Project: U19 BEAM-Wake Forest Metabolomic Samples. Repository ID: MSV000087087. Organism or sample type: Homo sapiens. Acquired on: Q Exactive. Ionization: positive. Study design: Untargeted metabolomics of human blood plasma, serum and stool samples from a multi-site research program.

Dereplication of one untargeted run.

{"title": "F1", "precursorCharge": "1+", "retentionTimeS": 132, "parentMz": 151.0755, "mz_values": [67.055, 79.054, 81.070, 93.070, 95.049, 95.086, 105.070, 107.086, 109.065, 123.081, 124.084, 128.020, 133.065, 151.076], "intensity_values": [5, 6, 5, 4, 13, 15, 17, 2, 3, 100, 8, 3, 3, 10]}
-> The ion is C9H11O2+.
Peaks: 67.055 C5H7+ (loss of C4H4O2); 79.054 C6H7+ (loss of C3H4O2); 81.070 C6H9+ (loss of C3H2O2); 93.070 C7H9+ (loss of C2H2O2); 95.049 C6H7O+ (loss of C3H4O); 95.086 C7H11+ (loss of C2O2); 105.070 C8H9+ (loss of CH2O2); 123.081 C8H11O+ (loss of CO); 151.076 C9H11O2+ (precursor)

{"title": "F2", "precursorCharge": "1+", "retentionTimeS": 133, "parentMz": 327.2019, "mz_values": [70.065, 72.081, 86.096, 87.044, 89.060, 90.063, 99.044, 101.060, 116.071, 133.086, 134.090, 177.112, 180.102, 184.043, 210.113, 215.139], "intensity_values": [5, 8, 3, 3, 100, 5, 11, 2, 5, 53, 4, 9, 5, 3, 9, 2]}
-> C14H30O8, seen as [M+H]+; assigned to heptaethylene glycol, OCCOCCOCCOCCOCCOCCOCCO. Class: Organooxygen compounds.
Possible structures for C14H30O8 [M+H]+ (probability): heptaethylene glycol, OCCOCCOCCOCCOCCOCCOCCO 0.97; other 0.03
Peaks: 89.060 C4H9O2+ (piece *CCOCCO); 99.044 C5H7O2+; 133.086 C6H13O3+ (piece *CCOCCOCCO); 177.112 C8H17O4+ (piece *CCOCCOCCOCCO)

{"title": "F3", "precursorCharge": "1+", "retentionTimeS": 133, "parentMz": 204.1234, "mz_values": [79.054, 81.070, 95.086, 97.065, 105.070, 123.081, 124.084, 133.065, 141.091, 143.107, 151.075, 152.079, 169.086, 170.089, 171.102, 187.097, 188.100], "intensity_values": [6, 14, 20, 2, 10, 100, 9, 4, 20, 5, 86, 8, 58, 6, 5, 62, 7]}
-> C9H18NO4+; most likely C9H14O4 as [M+NH4]+. No structure assigned.
Peaks: 79.054 C6H7+; 81.070 C6H9+; 95.086 C7H11+; 105.070 C8H9+ (loss of CH9NO4); 123.081 C8H11O+ (loss of CH7NO3); 133.065 C9H9O+ (loss of H9NO3); 141.091 C8H13O2+ (loss of CH5NO2); 143.107 C8H15O2+ (loss of CH3NO2); 151.075 C9H11O2+ (loss of 2 H2O + NH3); 169.086 C9H13O3+ (loss of H2O + NH3); 187.097 C9H15O4+ (loss of NH3)

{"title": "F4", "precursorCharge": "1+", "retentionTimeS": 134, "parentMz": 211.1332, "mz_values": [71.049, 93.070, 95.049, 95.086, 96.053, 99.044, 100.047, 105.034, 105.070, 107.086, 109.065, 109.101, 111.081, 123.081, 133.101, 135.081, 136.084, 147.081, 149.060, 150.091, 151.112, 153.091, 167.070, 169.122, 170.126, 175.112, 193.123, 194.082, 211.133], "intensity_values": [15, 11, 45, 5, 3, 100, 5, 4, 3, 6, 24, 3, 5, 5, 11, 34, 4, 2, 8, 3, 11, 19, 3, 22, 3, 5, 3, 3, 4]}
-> The ion is C12H19O3+.
Peaks: 71.049 C4H7O+; 93.070 C7H9+; 95.049 C6H7O+; 95.086 C7H11+; 99.044 C5H7O2+; 105.034 C7H5O+; 107.086 C8H11+; 109.065 C7H9O+; 111.081 C7H11O+; 123.081 C8H11O+ (loss of C4H8O2); 133.101 C10H13+ (loss of C2H6O3); 135.081 C9H11O+ (loss of C3H8O2); 149.060 C9H9O2+ (loss of C3H10O); 151.112 C10H15O+ (loss of C2H4O2); 153.091 C9H13O2+ (loss of C3H6O); 169.122 C10H17O2+ (loss of C2H2O); 175.112 C12H15O+ (loss of 2 H2O); 211.133 C12H19O3+ (precursor)

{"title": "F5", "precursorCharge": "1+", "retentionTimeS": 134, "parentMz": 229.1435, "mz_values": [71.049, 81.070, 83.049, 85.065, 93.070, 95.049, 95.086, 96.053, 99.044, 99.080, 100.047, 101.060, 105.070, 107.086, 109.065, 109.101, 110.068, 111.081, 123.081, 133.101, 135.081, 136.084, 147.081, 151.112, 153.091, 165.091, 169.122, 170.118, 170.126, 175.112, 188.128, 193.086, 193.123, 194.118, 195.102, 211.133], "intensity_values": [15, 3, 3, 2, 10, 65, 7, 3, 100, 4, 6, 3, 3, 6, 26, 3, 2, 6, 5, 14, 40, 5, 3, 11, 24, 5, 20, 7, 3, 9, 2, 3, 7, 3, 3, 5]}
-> C12H21O4+; most likely C12H20O4 as [M+H]+. No structure assigned.
Peaks: 71.049 C4H7O+; 93.070 C7H9+; 95.049 C6H7O+; 95.086 C7H11+; 99.044 C5H7O2+; 99.080 C6H11O+; 107.086 C8H11+; 109.065 C7H9O+; 111.081 C7H11O+; 123.081 C8H11O+; 133.101 C10H13+ (loss of C2H8O4); 135.081 C9H11O+ (loss of C3H10O3); 151.112 C10H15O+ (loss of C2H6O3); 153.091 C9H13O2+ (loss of C3H8O2); 165.091 C10H13O2+ (loss of C2H8O2); 169.122 C10H17O2+ (loss of C2H4O2); 175.112 C12H15O+ (loss of 3 H2O); 193.123 C12H17O2+ (loss of 2 H2O); 211.133 C12H19O3+ (loss of H2O)

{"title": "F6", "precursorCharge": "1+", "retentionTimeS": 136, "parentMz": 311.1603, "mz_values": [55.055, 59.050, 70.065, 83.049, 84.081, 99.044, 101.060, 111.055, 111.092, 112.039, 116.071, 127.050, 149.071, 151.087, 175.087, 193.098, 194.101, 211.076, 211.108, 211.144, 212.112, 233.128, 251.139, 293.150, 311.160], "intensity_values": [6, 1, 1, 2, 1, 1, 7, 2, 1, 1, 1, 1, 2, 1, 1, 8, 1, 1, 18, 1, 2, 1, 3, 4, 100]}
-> Tentative composition C15H23N2O5+.
Possible structures for C15H22N2O5 [M+H]+ (probability): 5-[[3-(4-carboxybutoxy)-2-pyridinyl]amino]pentanoic acid, O=C(O)CCCCNc1ncccc1OCCCCC(=O)O 0.31; O=C(O)CCCCN(CCCCC(=O)O)c1ncccc1O (in silico) 0.03; other 0.66
Peaks: 55.055 C4H7+; 59.050 C3H7O+; 83.049 C5H7O+; 101.060 C5H9O2+; 111.055 C5H7N2O+; 112.039 C5H6NO2+; 149.071 C8H9N2O+; 151.087 C8H11N2O+; 193.098 C10H13N2O2+; 211.076 C14H11O2+; 211.108 C10H15N2O3+; 211.144 C11H19N2O2+; 233.128 C13H17N2O2+ (loss of C2H6O3); 251.139 C13H19N2O3+ (loss of C2H4O2); 293.150 C15H21N2O4+ (loss of H2O); 311.160 C15H23N2O5+ (precursor)

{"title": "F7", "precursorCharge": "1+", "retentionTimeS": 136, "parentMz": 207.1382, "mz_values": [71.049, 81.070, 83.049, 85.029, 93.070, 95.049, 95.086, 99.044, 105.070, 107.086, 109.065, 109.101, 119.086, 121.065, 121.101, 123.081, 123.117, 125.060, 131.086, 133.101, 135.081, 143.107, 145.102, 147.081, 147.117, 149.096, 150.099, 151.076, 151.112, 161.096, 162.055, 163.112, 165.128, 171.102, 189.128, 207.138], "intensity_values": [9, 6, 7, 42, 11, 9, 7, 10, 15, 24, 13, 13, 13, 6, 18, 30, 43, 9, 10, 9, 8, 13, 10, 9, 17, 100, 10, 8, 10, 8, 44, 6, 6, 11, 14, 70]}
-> The ion is C13H19O2+.
Peaks: 71.049 C4H7O+; 81.070 C6H9+; 83.049 C5H7O+; 85.029 C4H5O2+; 93.070 C7H9+; 95.049 C6H7O+; 95.086 C7H11+; 99.044 C5H7O2+; 105.070 C8H9+; 107.086 C8H11+; 109.065 C7H9O+ (loss of C6H10O); 109.101 C8H13+ (loss of C5H6O2); 119.086 C9H11+ (loss of C4H8O2); 121.065 C8H9O+ (loss of C5H10O); 121.101 C9H13+ (loss of C4H6O2); 123.081 C8H11O+ (loss of C5H8O); 123.117 C9H15+ (loss of C4H4O2); 125.060 C7H9O2+ (loss of C6H10); 131.086 C10H11+ (loss of C3H8O2); 133.101 C10H13+ (loss of C3H6O2); 135.081 C9H11O+ (loss of C4H8O); 143.107 C8H15O2+ (loss of C5H4); 145.102 C11H13+ (loss of C2H6O2); 147.081 C10H11O+ (loss of C3H8O); 147.117 C11H15+ (loss of C2H4O2); 149.096 C10H13O+ (loss of C3H6O); 151.076 C9H11O2+ (loss of C4H8); 151.112 C10H15O+ (loss of C3H4O); 161.096 C11H13O+ (loss of C2H6O); 163.112 C11H15O+ (loss of C2H4O); 165.128 C11H17O+ (loss of C2H2O); 189.128 C13H17O+ (loss of H2O); 207.138 C13H19O2+ (precursor)

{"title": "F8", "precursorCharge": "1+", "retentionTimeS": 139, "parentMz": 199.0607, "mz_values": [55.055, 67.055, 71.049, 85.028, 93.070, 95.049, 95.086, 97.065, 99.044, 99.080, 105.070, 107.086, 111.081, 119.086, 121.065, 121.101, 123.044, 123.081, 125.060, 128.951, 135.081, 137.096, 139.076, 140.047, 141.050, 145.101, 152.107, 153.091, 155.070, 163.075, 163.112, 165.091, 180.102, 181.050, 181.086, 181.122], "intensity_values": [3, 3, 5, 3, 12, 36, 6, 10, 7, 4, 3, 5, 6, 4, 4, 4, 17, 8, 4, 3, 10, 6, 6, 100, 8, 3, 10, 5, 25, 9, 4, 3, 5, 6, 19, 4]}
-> C9H11O5+; most likely C9H10O5 as [M+H]+. No structure assigned. Class: Benzene and substituted derivatives.
Possible structures for C9H10O5 [M+H]+ (probability): Syringic acid, COc1cc(C(=O)O)cc(OC)c1O 0.12; 3-Hydroxy-4,5-dimethoxybenzoic acid, COc1cc(C(=O)O)cc(O)c1OC 0.09; other 0.79
Peaks: 71.049 C4H7O+; 93.070 C7H9+; 95.049 C6H7O+; 97.065 C6H9O+; 99.044 C5H7O2+; 99.080 C6H11O+ (loss of C3O4); 111.081 C7H11O+ (loss of C2O4); 121.065 C8H9O+ (loss of CH2O4); 123.044 C7H7O2+ (loss of C2H4O3); 140.047 C7H8O3+•; 155.070 C8H11O3+ (loss of CO2); 181.050 C9H9O4+ (loss of H2O)

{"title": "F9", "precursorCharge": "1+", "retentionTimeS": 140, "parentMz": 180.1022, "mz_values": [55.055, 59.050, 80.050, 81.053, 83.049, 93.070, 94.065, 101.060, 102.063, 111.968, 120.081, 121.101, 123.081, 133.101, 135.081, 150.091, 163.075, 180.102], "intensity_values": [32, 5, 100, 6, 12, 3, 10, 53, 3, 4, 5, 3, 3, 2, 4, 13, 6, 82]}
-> The ion is C10H14NO2+.
Possible structures for C10H14NO2 [M]+ (probability): carboxybutylpyridinium, O=C(O)CCCC[n+]1ccccc1 0.17; other 0.83
Peaks: 55.055 C4H7+; 59.050 C3H7O+; 80.050 C5H6N+; 83.049 C5H7O+ (loss of C5H7NO); 94.065 C6H8N+ (loss of C4H6O2); 101.060 C5H9O2+ (loss of C5H5N); 120.081 C8H10N+ (loss of C2H4O2); 135.081 C9H11O+ (loss of CH3NO); 150.091 C9H12NO+ (loss of CH2O); 163.075 C10H11O2+ (loss of NH3); 180.102 C10H14NO2+ (precursor)

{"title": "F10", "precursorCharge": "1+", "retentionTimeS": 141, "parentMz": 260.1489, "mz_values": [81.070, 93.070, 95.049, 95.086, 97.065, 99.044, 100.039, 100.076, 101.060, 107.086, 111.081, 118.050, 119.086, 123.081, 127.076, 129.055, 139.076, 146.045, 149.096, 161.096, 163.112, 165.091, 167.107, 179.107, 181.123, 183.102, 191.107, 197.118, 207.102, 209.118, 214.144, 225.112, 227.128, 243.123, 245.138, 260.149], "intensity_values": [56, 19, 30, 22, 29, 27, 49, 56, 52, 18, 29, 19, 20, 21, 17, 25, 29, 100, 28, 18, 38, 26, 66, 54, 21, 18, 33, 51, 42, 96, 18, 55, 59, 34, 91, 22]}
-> The ion is C12H22NO5+.
Peaks: 81.070 C6H9+; 93.070 C7H9+; 95.049 C6H7O+; 95.086 C7H11+; 97.065 C6H9O+; 99.044 C5H7O2+; 100.039 C4H6NO2+; 100.076 C5H10NO+; 101.060 C5H9O2+; 107.086 C8H11+; 111.081 C7H11O+; 118.050 C4H8NO3+; 119.086 C9H11+; 123.081 C8H11O+; 127.076 C7H11O2+; 129.055 C6H9O3+; 139.076 C8H11O2+; 146.045 C5H8NO4+; 149.096 C10H13O+; 161.096 C11H13O+ (loss of CH9NO4); 163.112 C11H15O+ (loss of CH7NO4); 165.091 C10H13O2+ (loss of C2H9NO3); 167.107 C10H15O2+ (loss of C2H7NO3); 179.107 C11H15O2+ (loss of CH7NO3); 181.123 C11H17O2+ (loss of CH5NO3); 183.102 C10H15O3+ (loss of C2H7NO2); 197.118 C11H17O3+ (loss of CH5NO2); 207.102 C12H15O3+ (loss of 2 H2O + NH3); 214.144 C11H20NO3+ (loss of CH2O2); 225.112 C12H17O4+ (loss of H2O + NH3); 243.123 C12H19O5+ (loss of NH3); 260.149 C12H22NO5+ (precursor)

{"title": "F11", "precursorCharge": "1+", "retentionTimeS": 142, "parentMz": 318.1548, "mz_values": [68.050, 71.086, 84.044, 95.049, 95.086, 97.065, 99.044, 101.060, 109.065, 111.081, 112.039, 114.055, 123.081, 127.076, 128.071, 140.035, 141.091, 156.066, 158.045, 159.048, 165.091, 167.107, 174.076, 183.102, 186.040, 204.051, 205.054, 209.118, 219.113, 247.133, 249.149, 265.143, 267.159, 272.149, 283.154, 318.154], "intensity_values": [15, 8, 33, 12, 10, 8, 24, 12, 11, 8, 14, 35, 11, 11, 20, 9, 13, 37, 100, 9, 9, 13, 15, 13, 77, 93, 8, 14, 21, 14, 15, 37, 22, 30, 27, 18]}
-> The ion is C14H24NO7+.
Peaks: 68.050 C4H6N+; 71.086 C5H11+; 84.044 C4H6NO+; 95.049 C6H7O+; 95.086 C7H11+; 97.065 C6H9O+; 99.044 C5H7O2+; 101.060 C5H9O2+; 109.065 C7H9O+; 111.081 C7H11O+; 112.039 C5H6NO2+; 114.055 C5H8NO2+; 123.081 C8H11O+; 127.076 C7H11O2+; 128.071 C6H10NO2+; 140.035 C6H6NO3+; 141.091 C8H13O2+; 156.066 C7H10NO3+; 158.045 C6H8NO4+; 165.091 C10H13O2+; 167.107 C10H15O2+; 174.076 C7H12NO4+; 183.102 C10H15O3+; 186.040 C7H8NO5+; 204.051 C7H10NO6+; 209.118 C12H17O3+; 272.149 C13H22NO5+ (loss of CH2O2); 318.154 C14H24NO7+ (precursor)

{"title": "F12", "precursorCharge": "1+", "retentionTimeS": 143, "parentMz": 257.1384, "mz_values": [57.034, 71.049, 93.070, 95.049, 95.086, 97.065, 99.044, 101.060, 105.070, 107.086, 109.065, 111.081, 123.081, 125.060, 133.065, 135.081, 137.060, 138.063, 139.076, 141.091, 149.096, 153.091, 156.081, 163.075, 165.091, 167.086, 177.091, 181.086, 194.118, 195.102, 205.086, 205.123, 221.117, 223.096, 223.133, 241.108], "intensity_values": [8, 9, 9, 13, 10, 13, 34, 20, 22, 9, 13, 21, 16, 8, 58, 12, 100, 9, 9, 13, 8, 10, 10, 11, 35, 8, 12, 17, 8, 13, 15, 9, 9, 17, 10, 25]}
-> C13H21O5+; most likely C13H20O5 as [M+H]+. No structure assigned.
Possible structures for C13H20O5 [M+H]+ (probability): 2-[4-(3-Hydroxypropyl)-2-methoxyphenoxy]-1,3-propanediol, COc1cc(CCCO)ccc1OC(CO)CO 0.17; other 0.83
Peaks: 57.034 C3H5O+; 71.049 C4H7O+; 93.070 C7H9+; 95.049 C6H7O+; 95.086 C7H11+; 97.065 C6H9O+; 99.044 C5H7O2+; 101.060 C5H9O2+; 105.070 C8H9+; 107.086 C8H11+; 109.065 C7H9O+; 111.081 C7H11O+; 123.081 C8H11O+; 125.060 C7H9O2+; 133.065 C9H9O+; 135.081 C9H11O+; 137.060 C8H9O2+; 139.076 C8H11O2+; 141.091 C8H13O2+; 149.096 C10H13O+; 153.091 C9H13O2+; 163.075 C10H11O2+ (loss of C3H10O3); 165.091 C10H13O2+ (loss of C3H8O3); 167.086 C13H11+ (loss of H10O5); 177.091 C11H13O2+ (loss of C2H8O3); 181.086 C10H13O3+ (loss of C3H8O2); 195.102 C11H15O3+ (loss of C2H6O2); 205.086 C12H13O3+ (loss of CH8O2); 221.117 C13H17O3+ (loss of 2 H2O); 223.096 C12H15O4+ (loss of CH6O); 241.108 C12H17O5+ (loss of CH4)

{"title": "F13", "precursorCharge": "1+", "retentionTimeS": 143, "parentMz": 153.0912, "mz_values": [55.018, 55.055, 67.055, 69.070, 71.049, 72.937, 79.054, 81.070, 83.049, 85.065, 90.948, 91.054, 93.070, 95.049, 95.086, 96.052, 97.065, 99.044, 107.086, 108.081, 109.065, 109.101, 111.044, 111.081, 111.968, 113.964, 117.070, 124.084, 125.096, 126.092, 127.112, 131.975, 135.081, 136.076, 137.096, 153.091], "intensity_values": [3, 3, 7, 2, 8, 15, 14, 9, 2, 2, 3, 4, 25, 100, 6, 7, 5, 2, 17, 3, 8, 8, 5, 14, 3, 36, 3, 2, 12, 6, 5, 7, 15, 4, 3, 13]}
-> The ion is C9H13O2+.
Peaks: 67.055 C5H7+ (loss of C4H6O2); 71.049 C4H7O+ (loss of C5H6O); 79.054 C6H7+ (loss of C3H6O2); 81.070 C6H9+ (loss of C3H4O2); 91.054 C7H7+ (loss of C2H6O2); 93.070 C7H9+ (loss of C2H4O2); 95.049 C6H7O+ (loss of C3H6O); 95.086 C7H11+ (loss of C2H2O2); 97.065 C6H9O+ (loss of C3H4O); 107.086 C8H11+ (loss of CH2O2); 109.065 C7H9O+ (loss of C2H4O); 109.101 C8H13+ (loss of CO2); 111.044 C6H7O2+ (loss of C3H6); 111.081 C7H11O+ (loss of C2H2O); 125.096 C8H13O+ (loss of CO); 135.081 C9H11O+ (loss of H2O); 153.091 C9H13O2+ (precursor)

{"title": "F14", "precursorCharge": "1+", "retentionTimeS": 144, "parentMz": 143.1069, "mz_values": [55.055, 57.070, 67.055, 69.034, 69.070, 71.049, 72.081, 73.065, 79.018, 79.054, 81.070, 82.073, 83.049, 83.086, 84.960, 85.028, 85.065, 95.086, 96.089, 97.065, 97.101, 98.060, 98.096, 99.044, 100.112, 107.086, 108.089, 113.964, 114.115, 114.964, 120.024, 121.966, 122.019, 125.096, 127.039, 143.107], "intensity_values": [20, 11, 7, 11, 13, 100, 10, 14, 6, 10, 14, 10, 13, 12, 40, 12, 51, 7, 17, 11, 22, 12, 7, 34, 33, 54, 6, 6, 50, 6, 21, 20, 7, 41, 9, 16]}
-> The ion is C8H15O2+.
Peaks: 55.055 C4H7+ (loss of C4H8O2); 57.070 C4H9+ (loss of C4H6O2); 67.055 C5H7+ (loss of C3H8O2); 69.034 C4H5O+ (loss of C4H10O); 69.070 C5H9+ (loss of C3H6O2); 71.049 C4H7O+ (loss of C4H8O); 73.065 C4H9O+ (loss of C4H6O); 79.054 C6H7+ (loss of C2H8O2); 81.070 C6H9+ (loss of C2H6O2); 83.049 C5H7O+ (loss of C3H8O); 83.086 C6H11+ (loss of C2H4O2); 85.028 C4H5O2+ (loss of C4H10); 85.065 C5H9O+ (loss of C3H6O); 95.086 C7H11+ (loss of CH4O2); 97.065 C6H9O+ (loss of C2H6O); 97.101 C7H13+ (loss of CH2O2); 99.044 C5H7O2+ (loss of C3H8); 107.086 C8H11+ (loss of 2 H2O); 125.096 C8H13O+ (loss of H2O); 143.107 C8H15O2+ (precursor)

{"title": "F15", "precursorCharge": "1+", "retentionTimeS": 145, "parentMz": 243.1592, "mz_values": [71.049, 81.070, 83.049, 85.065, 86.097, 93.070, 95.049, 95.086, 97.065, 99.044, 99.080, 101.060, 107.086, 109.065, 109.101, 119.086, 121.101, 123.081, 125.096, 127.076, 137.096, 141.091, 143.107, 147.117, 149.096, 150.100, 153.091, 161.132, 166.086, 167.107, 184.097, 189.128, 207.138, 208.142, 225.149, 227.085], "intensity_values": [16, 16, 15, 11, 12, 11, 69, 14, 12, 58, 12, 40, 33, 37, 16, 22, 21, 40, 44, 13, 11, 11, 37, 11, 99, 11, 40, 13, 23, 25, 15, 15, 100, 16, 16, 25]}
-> Formula only (level 4): ion C13H23O4+; adduct uncertain.
Peaks: 71.049 C4H7O+; 81.070 C6H9+; 83.049 C5H7O+; 85.065 C5H9O+; 93.070 C7H9+; 95.049 C6H7O+; 95.086 C7H11+; 97.065 C6H9O+; 99.044 C5H7O2+; 99.080 C6H11O+; 101.060 C5H9O2+; 107.086 C8H11+; 109.065 C7H9O+; 109.101 C8H13+; 119.086 C9H11+; 121.101 C9H13+; 123.081 C8H11O+; 125.096 C8H13O+; 127.076 C7H11O2+; 137.096 C9H13O+; 141.091 C8H13O2+; 143.107 C8H15O2+; 147.117 C11H15+ (loss of C2H8O4); 149.096 C10H13O+ (loss of C3H10O3); 153.091 C9H13O2+ (loss of C4H10O2); 161.132 C12H17+ (loss of CH6O4); 167.107 C10H15O2+ (loss of C3H8O2); 189.128 C13H17O+ (loss of 3 H2O); 207.138 C13H19O2+ (loss of 2 H2O); 225.149 C13H21O3+ (loss of H2O)

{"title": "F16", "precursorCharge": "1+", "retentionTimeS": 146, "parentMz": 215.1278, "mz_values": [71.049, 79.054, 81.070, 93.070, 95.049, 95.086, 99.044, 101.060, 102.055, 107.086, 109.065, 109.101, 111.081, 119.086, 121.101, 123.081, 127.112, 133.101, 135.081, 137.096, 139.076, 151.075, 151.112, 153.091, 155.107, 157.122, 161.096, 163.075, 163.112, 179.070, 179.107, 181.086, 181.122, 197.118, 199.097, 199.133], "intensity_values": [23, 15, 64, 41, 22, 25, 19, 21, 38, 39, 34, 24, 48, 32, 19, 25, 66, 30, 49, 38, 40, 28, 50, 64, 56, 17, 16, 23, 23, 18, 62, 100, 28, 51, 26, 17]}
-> The ion is C11H19O4+.
Peaks: 71.049 C4H7O+; 79.054 C6H7+; 81.070 C6H9+; 93.070 C7H9+; 95.049 C6H7O+; 95.086 C7H11+; 99.044 C5H7O2+; 101.060 C5H9O2+; 107.086 C8H11+; 109.065 C7H9O+; 109.101 C8H13+; 111.081 C7H11O+; 119.086 C9H11+ (loss of C2H8O4); 121.101 C9H13+ (loss of C2H6O4); 123.081 C8H11O+ (loss of C3H8O3); 127.112 C8H15O+ (loss of C3H4O3); 133.101 C10H13+ (loss of CH6O4); 135.081 C9H11O+ (loss of C2H8O3); 137.096 C9H13O+ (loss of C2H6O3); 139.076 C8H11O2+ (loss of C3H8O2); 151.075 C9H11O2+ (loss of C2H8O2); 151.112 C10H15O+ (loss of CH2O2 + H2O); 153.091 C9H13O2+ (loss of C2H6O2); 155.107 C9H15O2+ (loss of C2H4O2); 157.122 C9H17O2+ (loss of C2H2O2); 161.096 C11H13O+ (loss of 3 H2O); 163.075 C10H11O2+ (loss of CH8O2); 179.107 C11H15O2+ (loss of 2 H2O); 181.086 C10H13O3+ (loss of CH6O); 197.118 C11H17O3+ (loss of H2O); 199.097 C10H15O4+ (loss of CH4)

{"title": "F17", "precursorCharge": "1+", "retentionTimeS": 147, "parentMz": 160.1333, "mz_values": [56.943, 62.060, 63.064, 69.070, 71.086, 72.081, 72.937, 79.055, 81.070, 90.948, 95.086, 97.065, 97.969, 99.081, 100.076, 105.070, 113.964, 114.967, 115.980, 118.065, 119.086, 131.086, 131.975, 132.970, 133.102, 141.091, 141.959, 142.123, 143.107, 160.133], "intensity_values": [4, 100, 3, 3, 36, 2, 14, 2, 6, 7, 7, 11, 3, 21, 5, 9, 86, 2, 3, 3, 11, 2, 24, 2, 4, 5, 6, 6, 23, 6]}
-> The ion is C8H18NO2+. Class: Organonitrogen compounds.
Peaks: 62.060 C2H8NO+ (loss of C6H10O); 71.086 C5H11+ (loss of C3H7NO2); 81.070 C6H9+ (loss of C2H9NO2); 95.086 C7H11+ (loss of CH7NO2); 97.065 C6H9O+ (loss of C2H9NO); 99.081 C6H11O+ (loss of C2H7NO); 100.076 C5H10NO+ (loss of C3H8O); 142.123 C8H16NO+ (loss of H2O); 143.107 C8H15O2+ (loss of NH3); 160.133 C8H18NO2+ (precursor)

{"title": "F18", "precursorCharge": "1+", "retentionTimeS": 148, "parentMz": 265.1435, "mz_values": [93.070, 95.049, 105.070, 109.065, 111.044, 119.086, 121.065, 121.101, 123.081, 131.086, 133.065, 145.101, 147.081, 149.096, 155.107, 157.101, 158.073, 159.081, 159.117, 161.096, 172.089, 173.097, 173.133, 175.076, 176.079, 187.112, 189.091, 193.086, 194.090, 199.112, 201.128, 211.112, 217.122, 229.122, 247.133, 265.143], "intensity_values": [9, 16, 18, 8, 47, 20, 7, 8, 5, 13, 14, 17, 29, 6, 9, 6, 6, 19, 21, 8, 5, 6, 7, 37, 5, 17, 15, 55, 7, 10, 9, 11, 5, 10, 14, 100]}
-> The ion is C15H21O4+.
Peaks: 93.070 C7H9+; 95.049 C6H7O+; 105.070 C8H9+; 109.065 C7H9O+; 111.044 C6H7O2+; 119.086 C9H11+; 121.065 C8H9O+; 121.101 C9H13+; 123.081 C8H11O+; 131.086 C10H11+; 133.065 C9H9O+; 145.101 C11H13+; 147.081 C10H11O+; 149.096 C10H13O+; 155.107 C9H15O2+; 157.101 C12H13+; 158.073 C11H10O+•; 159.081 C11H11O+; 159.117 C12H15+; 161.096 C11H13O+; 173.097 C12H13O+ (loss of C3H8O3); 173.133 C13H17+ (loss of C2H4O4); 175.076 C11H11O2+ (loss of C4H10O2); 187.112 C13H15O+ (loss of C2H6O3); 189.091 C12H13O2+ (loss of C3H8O2); 193.086 C11H13O3+ (loss of C4H8O); 199.112 C14H15O+ (loss of CH6O3); 201.128 C14H17O+ (loss of CH2O2 + H2O); 211.112 C15H15O+ (loss of 3 H2O); 217.122 C14H17O2+ (loss of CH4O2); 229.122 C15H17O2+ (loss of 2 H2O); 247.133 C15H19O3+ (loss of H2O); 265.143 C15H21O4+ (precursor)
